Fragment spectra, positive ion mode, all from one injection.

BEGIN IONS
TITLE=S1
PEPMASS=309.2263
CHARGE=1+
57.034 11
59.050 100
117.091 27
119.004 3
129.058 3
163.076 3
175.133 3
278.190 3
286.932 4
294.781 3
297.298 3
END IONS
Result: Likely formula C15H32O6 ([M+H]+, ion C15H33O6+). Class: Organooxygen compounds. Confidence 0.98. RT = 3.4 min.
Ranked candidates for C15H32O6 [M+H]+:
28% PPG (5), CC(O)COC(C)COC(C)COC(C)COC(C)CO
8% CC(O)COCC(C)OC(C)COCC(C)OC(C)CO
4% CC(O)COC(C)COCC(C)OCC(C)OCC(C)O
3% OCCCOCCCOCCCOCCCOCCCO
57% none of these

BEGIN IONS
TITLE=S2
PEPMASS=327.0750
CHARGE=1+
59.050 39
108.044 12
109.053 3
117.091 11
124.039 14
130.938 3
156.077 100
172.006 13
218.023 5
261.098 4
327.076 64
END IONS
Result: Likely formula C12H14N4O5S ([M+H]+, ion C12H15N4O5S+). Class: Benzene and substituted derivatives. Confidence 1.00. RT = 3.4 min.
Ranked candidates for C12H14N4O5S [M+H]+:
11% COc1cc(NS(=O)(=O)c2ccc(N)c(O)c2)nc(OC)n1 (in silico)
3% COc1cc(OC)nc(NS(=O)(=O)c2ccc(N)c(O)c2)n1 (in silico)
3% COc1cc(OC)nc(NS(=O)(=O)c2ccc(N)cc2O)n1 (in silico)
83% none of these

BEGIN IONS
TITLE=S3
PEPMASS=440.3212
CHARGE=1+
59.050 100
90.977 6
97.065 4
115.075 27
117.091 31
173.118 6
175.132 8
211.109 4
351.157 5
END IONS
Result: Likely formula C21H42O8 ([M+NH4]+, ion C21H46NO8+). Class: Organooxygen compounds. Confidence 0.98. RT = 4.3 min.
Ranked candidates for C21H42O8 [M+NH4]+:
10% CC(O)COC(C)COC(C)COC(C)COC(C)COC(C)COCC1CO1 (in silico)
3% CC(=O)COC(C)COC(C)COC(C)COC(C)COC(C)COC(C)CO (in silico)
87% none of these

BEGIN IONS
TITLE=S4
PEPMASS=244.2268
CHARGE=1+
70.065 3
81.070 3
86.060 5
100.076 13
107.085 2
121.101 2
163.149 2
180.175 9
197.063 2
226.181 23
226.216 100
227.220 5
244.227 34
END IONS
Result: Likely formula C14H29NO2 ([M+H]+, ion C14H30NO2+). Confidence 0.85. RT = 4.4 min

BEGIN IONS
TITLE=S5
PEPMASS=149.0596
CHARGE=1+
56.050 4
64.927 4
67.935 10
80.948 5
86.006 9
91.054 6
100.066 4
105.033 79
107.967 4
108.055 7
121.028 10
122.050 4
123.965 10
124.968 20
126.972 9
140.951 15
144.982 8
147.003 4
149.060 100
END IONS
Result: Likely formula C9H8O2 ([M+H]+, ion C9H9O2+). Confidence 0.91. RT = 7.2 min.
Ranked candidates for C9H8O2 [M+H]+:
38% Vinyl benzoate, C=COC(=O)c1ccccc1
7% 2,4-benzodioxepine, C1=c2ccccc2=COCO1
55% none of these

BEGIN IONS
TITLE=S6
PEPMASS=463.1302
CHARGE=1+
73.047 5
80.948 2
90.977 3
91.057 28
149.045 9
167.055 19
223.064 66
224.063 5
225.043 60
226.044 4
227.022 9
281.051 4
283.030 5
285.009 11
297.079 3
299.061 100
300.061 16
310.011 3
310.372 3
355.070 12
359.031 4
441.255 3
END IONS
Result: The ion is C23H22F3N2O3S+. Confidence 0.99. RT = 7.5 min

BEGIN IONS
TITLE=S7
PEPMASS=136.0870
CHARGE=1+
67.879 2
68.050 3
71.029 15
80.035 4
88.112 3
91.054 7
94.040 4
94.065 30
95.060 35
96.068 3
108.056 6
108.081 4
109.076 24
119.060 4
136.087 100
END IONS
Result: The ion is C7H10N3+. Confidence 1.00. RT = 7.6 min

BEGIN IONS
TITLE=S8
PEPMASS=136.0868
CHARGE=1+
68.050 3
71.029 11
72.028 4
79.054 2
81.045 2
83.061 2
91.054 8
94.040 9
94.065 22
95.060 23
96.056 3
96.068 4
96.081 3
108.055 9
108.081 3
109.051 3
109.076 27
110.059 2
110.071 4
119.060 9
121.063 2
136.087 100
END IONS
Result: The ion is C7H10N3+. Confidence 1.00. RT = 8.0 min

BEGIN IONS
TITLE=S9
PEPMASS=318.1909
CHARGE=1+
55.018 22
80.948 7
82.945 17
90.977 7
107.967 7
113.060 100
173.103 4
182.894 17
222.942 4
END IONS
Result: Likely formula C15H24O6 ([M+NH4]+, ion C15H28NO6+). Confidence 0.95. RT = 8.7 min.
Ranked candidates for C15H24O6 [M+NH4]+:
37% 2-[2-(2-prop-2-enoyloxypropoxy)propoxy]propyl prop-2-enoate, C=CC(=O)OCC(C)OCC(C)OCC(C)OC(=O)C=C
13% C=CC(=O)OCC(C)OCC(C)OC(C)COC(=O)C=C
8% C=CC(=O)OC(C)COCC(C)OCC(C)OC(=O)C=C
3% C=CC(=O)OCC(C)OC(C)COCC(C)OC(=O)C=C
3% 3-[3-(3-prop-2-enoyloxypropoxy)propoxy]propyl prop-2-enoate, C=CC(=O)OCCCOCCCOCCCOC(=O)C=C
36% none of these

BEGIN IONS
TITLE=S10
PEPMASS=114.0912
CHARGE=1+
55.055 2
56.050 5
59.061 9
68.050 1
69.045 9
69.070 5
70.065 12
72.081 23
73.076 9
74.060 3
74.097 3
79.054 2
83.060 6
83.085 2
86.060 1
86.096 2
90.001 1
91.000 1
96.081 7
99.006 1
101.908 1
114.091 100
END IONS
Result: The ion is C6H12NO+. Confidence 0.99. RT = 9.2 min

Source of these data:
Mass spectrometer: Q Exactive
Run type: blank
Title: SEED - Fpr1
Repository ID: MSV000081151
